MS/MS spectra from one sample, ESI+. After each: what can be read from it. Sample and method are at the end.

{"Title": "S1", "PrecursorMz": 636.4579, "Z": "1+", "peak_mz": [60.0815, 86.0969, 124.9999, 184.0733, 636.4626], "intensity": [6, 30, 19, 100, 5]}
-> phosphatidylcholine; PC 25:0; C33H66NO8P; [M+H]+. RT 187 s.
Annotated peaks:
- 636.4626 C33H67NO8P+ (precursor)
- 184.0733 C5H15NO4P+
- 124.9999 C2H6O4P+
- 86.0969 C5H12N+
- 60.0815 C3H10N+

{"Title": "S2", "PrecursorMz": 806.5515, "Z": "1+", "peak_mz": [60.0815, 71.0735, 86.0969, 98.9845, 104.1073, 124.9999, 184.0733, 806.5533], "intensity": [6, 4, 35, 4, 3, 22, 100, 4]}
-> Composition C42H81NO11P+; not identified further. RT 188 s.
Annotated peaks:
- 806.5533 C42H81NO11P+ (precursor)
- 184.0733 C5H15NO4P+
- 124.9999 C2H6O4P+
- 86.0969 C5H12N+
- 60.0815 C3H10N+

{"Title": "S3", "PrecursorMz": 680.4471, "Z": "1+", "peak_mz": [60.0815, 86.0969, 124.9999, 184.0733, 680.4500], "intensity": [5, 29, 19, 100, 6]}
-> Composition C34H67NO10P+; not identified further. Likely class: Glycerophospholipids. RT 188 s.
Annotated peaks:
- 680.4500 C34H67NO10P+ (precursor)
- 184.0733 C5H15NO4P+
- 124.9999 C2H6O4P+
- 86.0969 C5H12N+
- 60.0815 C3H10N+

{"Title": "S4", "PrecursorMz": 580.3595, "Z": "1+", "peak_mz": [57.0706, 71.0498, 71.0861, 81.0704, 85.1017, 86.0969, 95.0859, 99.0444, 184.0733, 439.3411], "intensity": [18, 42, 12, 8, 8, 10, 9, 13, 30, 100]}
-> Composition C28H55NO9P+; not identified further. RT 189 s.
Annotated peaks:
- 439.3411 C26H47O5+ (C2H8NO4P lost)
- 184.0733 C5H15NO4P+
- 99.0444 C5H7O2+
- 95.0859 C7H11+
- 86.0969 C5H12N+
- 85.1017 C6H13+
- 81.0704 C6H9+
- 71.0861 C5H11+
- 71.0498 C4H7O+
- 57.0706 C4H9+

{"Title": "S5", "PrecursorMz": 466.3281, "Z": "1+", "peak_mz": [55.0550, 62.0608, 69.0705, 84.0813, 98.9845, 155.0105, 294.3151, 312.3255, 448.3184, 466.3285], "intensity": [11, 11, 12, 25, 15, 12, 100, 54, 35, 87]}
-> C23H49NO6P+; most likely C23H48NO6P as [M+H]+. No structure assigned. RT 190 s.
Annotated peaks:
- 466.3285 C23H49NO6P+ (precursor)
- 448.3184 C23H47NO5P+ (H2O lost)
- 312.3255 C20H42NO+ (C3H7O5P lost)
- 294.3151 C20H40N+ (C3H9O6P lost)
- 155.0105 C3H8O5P+
- 98.9845 H4O4P+
- 84.0813 C5H10N+
- 69.0705 C5H9+
- 62.0608 C2H8NO+
- 55.0550 C4H7+

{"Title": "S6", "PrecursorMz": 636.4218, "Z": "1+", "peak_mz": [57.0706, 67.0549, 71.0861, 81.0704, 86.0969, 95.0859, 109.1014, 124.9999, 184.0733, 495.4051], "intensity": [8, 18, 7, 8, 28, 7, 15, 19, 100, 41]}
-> Composition C32H63NO9P+; not identified further. RT 193 s.
Annotated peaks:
- 495.4051 C30H55O5+ (C2H8NO4P lost)
- 184.0733 C5H15NO4P+
- 124.9999 C2H6O4P+
- 109.1014 C8H13+
- 95.0859 C7H11+
- 86.0969 C5H12N+
- 81.0704 C6H9+
- 71.0861 C5H11+
- 67.0549 C5H7+
- 57.0706 C4H9+

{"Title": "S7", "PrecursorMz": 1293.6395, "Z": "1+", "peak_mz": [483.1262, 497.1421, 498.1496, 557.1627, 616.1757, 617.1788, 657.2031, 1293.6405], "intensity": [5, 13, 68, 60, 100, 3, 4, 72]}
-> Not annotated. RT 193 s.

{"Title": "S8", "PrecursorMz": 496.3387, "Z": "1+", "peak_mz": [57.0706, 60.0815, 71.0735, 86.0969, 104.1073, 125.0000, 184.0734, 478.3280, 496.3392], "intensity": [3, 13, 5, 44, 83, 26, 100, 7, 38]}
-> Fragments are those of a lysophosphatidylcholine. Mass fits LPC 16:0, C24H50NO7P, as [M+H]+. Branching and the place of the chain on the backbone are not determined. RT 193 s.
Annotated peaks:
- 496.3392 C24H51NO7P+ (precursor)
- 478.3280 C24H49NO6P+ (H2O lost)
- 184.0734 C5H15NO4P+
- 125.0000 C2H6O4P+
- 104.1073 C5H14NO+
- 86.0969 C5H12N+
- 60.0815 C3H10N+

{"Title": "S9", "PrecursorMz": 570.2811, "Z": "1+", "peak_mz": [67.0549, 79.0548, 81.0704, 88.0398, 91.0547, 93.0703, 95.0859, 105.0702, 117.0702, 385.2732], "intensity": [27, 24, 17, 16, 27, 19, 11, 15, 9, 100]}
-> [M+H]+ of C28H44NO9P. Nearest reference: LPS 22:6; the fit is partial. Double-bond position and branching are not determined. RT 197 s.
Annotated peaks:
- 117.0702 C9H9+
- 105.0702 C8H9+
- 95.0859 C7H11+
- 93.0703 C7H9+
- 91.0547 C7H7+

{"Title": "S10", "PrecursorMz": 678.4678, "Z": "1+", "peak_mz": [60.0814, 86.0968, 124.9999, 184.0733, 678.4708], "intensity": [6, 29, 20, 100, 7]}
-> Composition C35H69NO9P+; not identified further. RT 197 s.
Annotated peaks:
- 678.4708 C35H69NO9P+ (precursor)
- 184.0733 C5H15NO4P+
- 124.9999 C2H6O4P+
- 86.0968 C5H12N+
- 60.0814 C3H10N+

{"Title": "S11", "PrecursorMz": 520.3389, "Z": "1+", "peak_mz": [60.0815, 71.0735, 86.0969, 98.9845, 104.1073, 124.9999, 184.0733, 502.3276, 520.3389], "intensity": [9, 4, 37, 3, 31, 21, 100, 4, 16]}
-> lysophosphatidylcholine; LPC 18:2; C26H50NO7P; [M+H]+. Double-bond position and branching are not determined. RT 198 s.
Annotated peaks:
- 520.3389 C26H51NO7P+ (precursor)
- 502.3276 C26H49NO6P+ (H2O lost)
- 184.0733 C5H15NO4P+
- 124.9999 C2H6O4P+
- 104.1073 C5H14NO+
- 86.0969 C5H12N+
- 60.0815 C3H10N+

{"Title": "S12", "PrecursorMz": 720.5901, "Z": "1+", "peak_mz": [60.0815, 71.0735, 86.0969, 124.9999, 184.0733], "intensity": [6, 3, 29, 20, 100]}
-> Level 3: PC O-32:0 | C40H82NO7P | [M+H]+. Sum composition; the individual chains are not resolved. RT 200 s.
Annotated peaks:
- 184.0733 C5H15NO4P+
- 124.9999 C2H6O4P+
- 86.0969 C5H12N+
- 60.0815 C3H10N+

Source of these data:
Organism or sample type: Golden Syrian hamster
MS platform: Q Exactive Plus
Run details: treatment: no antibiotics; health: infected with Leishmania donovani; material: spleen; method: C8 column, positive mode, Q Exactive Plus
Study: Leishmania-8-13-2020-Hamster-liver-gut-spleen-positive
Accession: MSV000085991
